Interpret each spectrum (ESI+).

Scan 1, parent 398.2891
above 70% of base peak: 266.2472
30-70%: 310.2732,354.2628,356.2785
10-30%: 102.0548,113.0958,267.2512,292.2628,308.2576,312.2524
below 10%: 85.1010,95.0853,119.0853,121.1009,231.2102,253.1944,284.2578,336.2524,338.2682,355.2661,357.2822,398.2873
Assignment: Ion formula C22H40NO5+; adduct and structure open. Confidence 0.92. Retention 6.6 min.
Peaks: 398.2873 C22H40NO5+ (precursor); 356.2785 C20H38NO4+; 354.2628 C20H36NO4+; 338.2682 C20H36NO3+; 336.2524 C20H34NO3+; 312.2524 C18H34NO3+; 310.2732 C19H36NO2+; 308.2576 C19H34NO2+; 292.2628 C19H34NO+; 284.2578 C17H34NO2+; 266.2472 C17H32NO+; 253.1944 C19H25+; 231.2102 C17H27+; 121.1009 C9H13+; 119.0853 C9H11+; 113.0958 C7H13O+; 102.0548 C4H8NO2+; 95.0853 C7H11+; 85.1010 C6H13+

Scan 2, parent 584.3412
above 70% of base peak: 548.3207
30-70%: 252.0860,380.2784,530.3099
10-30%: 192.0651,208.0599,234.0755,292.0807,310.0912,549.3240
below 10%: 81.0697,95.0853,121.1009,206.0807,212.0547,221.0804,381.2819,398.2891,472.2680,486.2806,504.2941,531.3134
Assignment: Tentative composition C30H50NO10+. Confidence 0.78. Retention 6.3 min.
Peaks: 548.3207 C30H46NO8+; 530.3099 C30H44NO7+; 504.2941 C28H42NO7+; 472.2680 C27H38NO6+; 398.2891 C22H40NO5+; 380.2784 C22H38NO4+; 310.0912 C14H16NO7+; 292.0807 C14H14NO6+; 252.0860 C12H14NO5+; 234.0755 C12H12NO4+; 221.0804 C12H13O4+; 212.0547 C9H10NO5+; 208.0599 C10H10NO4+; 206.0807 C11H12NO3+; 192.0651 C10H10NO3+; 121.1009 C9H13+; 95.0853 C7H11+; 81.0697 C6H9+

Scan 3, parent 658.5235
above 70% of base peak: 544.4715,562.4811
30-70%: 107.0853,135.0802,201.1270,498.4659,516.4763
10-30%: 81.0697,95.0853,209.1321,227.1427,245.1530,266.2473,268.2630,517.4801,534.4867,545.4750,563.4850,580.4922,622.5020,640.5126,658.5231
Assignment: C37H72NO8+; most likely C37H71NO8 as [M+H]+. No structure assigned. Confidence 0.82. Retention 6.7 min.
Peaks: 658.5231 C37H72NO8+ (precursor); 640.5126 C37H70NO7+; 622.5020 C37H68NO6+; 580.4922 C35H66NO5+; 562.4811 C35H64NO4+; 544.4715 C35H62NO3+; 534.4867 C34H64NO3+; 516.4763 C34H62NO2+; 498.4659 C34H60NO+; 268.2630 C17H34NO+; 266.2473 C17H32NO+; 245.1530 C16H21O2+; 227.1427 C16H19O+; 209.1321 C16H17+; 201.1270 C14H17O+; 135.0802 C9H11O+; 107.0853 C8H11+; 95.0853 C7H11+; 81.0697 C6H9+

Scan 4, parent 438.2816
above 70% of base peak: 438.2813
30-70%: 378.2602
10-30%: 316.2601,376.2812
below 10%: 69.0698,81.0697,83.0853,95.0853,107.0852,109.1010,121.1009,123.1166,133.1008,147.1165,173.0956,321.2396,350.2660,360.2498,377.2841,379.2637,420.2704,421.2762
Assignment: C22H41NNaO6+; most likely C22H41NO6 as [M+Na]+. No structure assigned. Confidence 0.98. Retention 6.5 min.
Peaks: 438.2813 C22H41NNaO6+ (precursor); 420.2704 C22H39NNaO5+; 378.2602 C20H37NNaO4+; 376.2812 C21H39NNaO3+; 360.2498 C20H35NNaO3+; 350.2660 C19H37NNaO3+; 321.2396 C18H34NaO3+; 316.2601 C19H35NNaO+; 173.0956 C12H13O+; 147.1165 C11H15+; 133.1008 C10H13+; 123.1166 C9H15+; 121.1009 C9H13+; 109.1010 C8H13+; 107.0852 C8H11+; 95.0853 C7H11+; 83.0853 C6H11+; 81.0697 C6H9+; 69.0698 C5H9+

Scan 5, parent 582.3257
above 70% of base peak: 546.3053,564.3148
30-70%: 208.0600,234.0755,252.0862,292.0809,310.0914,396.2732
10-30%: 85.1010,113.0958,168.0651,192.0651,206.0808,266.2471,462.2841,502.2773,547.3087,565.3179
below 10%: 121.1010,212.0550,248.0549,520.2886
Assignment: Tentative composition C30H48NO10+. Confidence 0.80. Retention 6.5 min.
Peaks: 564.3148 C30H46NO9+; 546.3053 C30H44NO8+; 520.2886 C28H42NO8+; 502.2773 C28H40NO7+; 462.2841 C26H40NO6+; 396.2732 C22H38NO5+; 310.0914 C14H16NO7+; 292.0809 C14H14NO6+; 266.2471 C17H32NO+; 252.0862 C12H14NO5+; 248.0549 C12H10NO5+; 234.0755 C12H12NO4+; 212.0550 C9H10NO5+; 208.0600 C10H10NO4+; 206.0808 C11H12NO3+; 192.0651 C10H10NO3+; 168.0651 C8H10NO3+; 121.1010 C9H13+; 113.0958 C7H13O+; 85.1010 C6H13+

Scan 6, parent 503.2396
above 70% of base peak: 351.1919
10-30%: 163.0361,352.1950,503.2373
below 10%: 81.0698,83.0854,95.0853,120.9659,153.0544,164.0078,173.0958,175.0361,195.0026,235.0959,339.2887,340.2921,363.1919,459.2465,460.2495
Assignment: C29H36NaO6+; most likely C29H36O6 as [M+Na]+. No structure assigned. Confidence 0.97. Retention 6.5 min.
Peaks: 503.2373 C29H36NaO6+ (precursor); 363.1919 C22H28NaO3+; 351.1919 C21H28NaO3+; 235.0959 C13H15O4+; 175.0361 C8H8NaO3+; 163.0361 C7H8NaO3+

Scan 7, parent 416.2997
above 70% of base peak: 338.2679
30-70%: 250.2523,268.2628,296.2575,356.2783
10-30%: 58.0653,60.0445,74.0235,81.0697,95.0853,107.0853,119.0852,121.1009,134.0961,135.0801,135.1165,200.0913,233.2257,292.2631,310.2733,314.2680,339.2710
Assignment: C22H42NO6+; most likely C22H41NO6 as [M+H]+. No structure assigned. Confidence 0.99. Retention 6.4 min.
Peaks: 356.2783 C20H38NO4+; 338.2679 C20H36NO3+; 314.2680 C18H36NO3+; 310.2733 C19H36NO2+; 296.2575 C18H34NO2+; 292.2631 C19H34NO+; 268.2628 C17H34NO+; 250.2523 C17H32N+; 233.2257 C17H29+; 200.0913 C9H14NO4+; 135.1165 C10H15+; 135.0801 C9H11O+; 134.0961 C9H12N+; 121.1009 C9H13+; 119.0852 C9H11+; 107.0853 C8H11+; 95.0853 C7H11+; 81.0697 C6H9+; 74.0235 C2H4NO2+; 60.0445 C2H6NO+; 58.0653 C3H8N+

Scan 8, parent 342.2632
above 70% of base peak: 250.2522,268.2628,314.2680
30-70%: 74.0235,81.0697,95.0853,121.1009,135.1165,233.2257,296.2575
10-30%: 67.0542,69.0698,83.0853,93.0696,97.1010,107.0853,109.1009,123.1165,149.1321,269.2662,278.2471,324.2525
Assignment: Ion formula C19H36NO4+; adduct and structure open. Confidence 0.99. Retention 6.4 min.
Peaks: 324.2525 C19H34NO3+; 314.2680 C18H36NO3+; 296.2575 C18H34NO2+; 278.2471 C18H32NO+; 268.2628 C17H34NO+; 250.2522 C17H32N+; 233.2257 C17H29+; 149.1321 C11H17+; 135.1165 C10H15+; 123.1165 C9H15+; 121.1009 C9H13+; 109.1009 C8H13+; 107.0853 C8H11+; 97.1010 C7H13+; 95.0853 C7H11+; 93.0696 C7H9+; 83.0853 C6H11+; 81.0697 C6H9+; 74.0235 C2H4NO2+; 69.0698 C5H9+; 67.0542 C5H7+

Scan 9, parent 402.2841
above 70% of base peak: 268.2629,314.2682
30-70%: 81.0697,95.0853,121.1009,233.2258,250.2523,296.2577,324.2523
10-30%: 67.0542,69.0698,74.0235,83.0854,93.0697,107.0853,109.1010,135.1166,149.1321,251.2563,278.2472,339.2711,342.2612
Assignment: C21H40NO6+; most likely C21H39NO6 as [M+H]+. No structure assigned. Confidence 0.96. Retention 6.4 min.
Peaks: 324.2523 C19H34NO3+; 314.2682 C18H36NO3+; 296.2577 C18H34NO2+; 278.2472 C18H32NO+; 268.2629 C17H34NO+; 250.2523 C17H32N+; 233.2258 C17H29+; 149.1321 C11H17+; 135.1166 C10H15+; 121.1009 C9H13+; 109.1010 C8H13+; 107.0853 C8H11+; 95.0853 C7H11+; 93.0697 C7H9+; 83.0854 C6H11+; 81.0697 C6H9+; 74.0235 C2H4NO2+; 69.0698 C5H9+; 67.0542 C5H7+

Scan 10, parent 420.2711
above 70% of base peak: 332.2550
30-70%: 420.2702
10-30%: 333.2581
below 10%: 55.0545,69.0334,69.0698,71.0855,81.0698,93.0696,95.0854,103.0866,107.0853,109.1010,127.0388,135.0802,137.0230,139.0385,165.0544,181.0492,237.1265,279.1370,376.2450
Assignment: Ion formula C22H39NNaO5+; adduct and structure open. This ion alone may not settle the call. Confidence 0.90. Retention 6.6 min.
Peaks: 420.2702 C22H39NNaO5+ (precursor); 376.2450 C20H35NNaO4+; 332.2550 C19H35NNaO2+; 181.0492 C9H9O4+; 165.0544 C9H9O3+; 139.0385 C7H7O3+; 137.0230 C7H5O3+; 107.0853 C8H11+; 95.0854 C7H11+; 81.0698 C6H9+

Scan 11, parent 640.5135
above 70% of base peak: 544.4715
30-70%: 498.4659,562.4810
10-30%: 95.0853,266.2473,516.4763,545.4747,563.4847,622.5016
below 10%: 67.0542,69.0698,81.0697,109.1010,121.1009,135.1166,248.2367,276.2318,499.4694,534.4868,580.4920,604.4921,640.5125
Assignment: Tentative composition C37H70NO7+. Confidence 0.76. Retention 6.8 min.
Peaks: 640.5125 C37H70NO7+ (precursor); 622.5016 C37H68NO6+; 604.4921 C37H66NO5+; 580.4920 C35H66NO5+; 562.4810 C35H64NO4+; 544.4715 C35H62NO3+; 534.4868 C34H64NO3+; 516.4763 C34H62NO2+; 498.4659 C34H60NO+; 276.2318 C18H30NO+; 266.2473 C17H32NO+; 248.2367 C17H30N+; 135.1166 C10H15+; 121.1009 C9H13+; 109.1010 C8H13+; 95.0853 C7H11+; 81.0697 C6H9+; 69.0698 C5H9+; 67.0542 C5H7+

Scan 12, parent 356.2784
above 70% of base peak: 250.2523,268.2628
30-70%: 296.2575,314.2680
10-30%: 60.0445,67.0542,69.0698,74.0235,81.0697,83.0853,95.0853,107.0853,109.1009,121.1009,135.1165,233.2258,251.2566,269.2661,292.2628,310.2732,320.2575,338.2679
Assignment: Ion formula C20H38NO4+; adduct and structure open. Confidence 1.00. Co-elutes with scan 7, which gives this ion as a fragment: possibly formed in the source. Retention 6.5 min.
Peaks: 338.2679 C20H36NO3+; 320.2575 C20H34NO2+; 314.2680 C18H36NO3+; 310.2732 C19H36NO2+; 296.2575 C18H34NO2+; 292.2628 C19H34NO+; 268.2628 C17H34NO+; 250.2523 C17H32N+; 233.2258 C17H29+; 135.1165 C10H15+; 121.1009 C9H13+; 109.1009 C8H13+; 107.0853 C8H11+; 95.0853 C7H11+; 83.0853 C6H11+; 81.0697 C6H9+; 74.0235 C2H4NO2+; 69.0698 C5H9+; 67.0542 C5H7+; 60.0445 C2H6NO+

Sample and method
Sample origin: Alternaria
Instrument: Q Exactive
Run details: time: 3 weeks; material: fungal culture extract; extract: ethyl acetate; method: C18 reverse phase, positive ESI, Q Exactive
Title: Chemical and Genetic Fungal Diversity
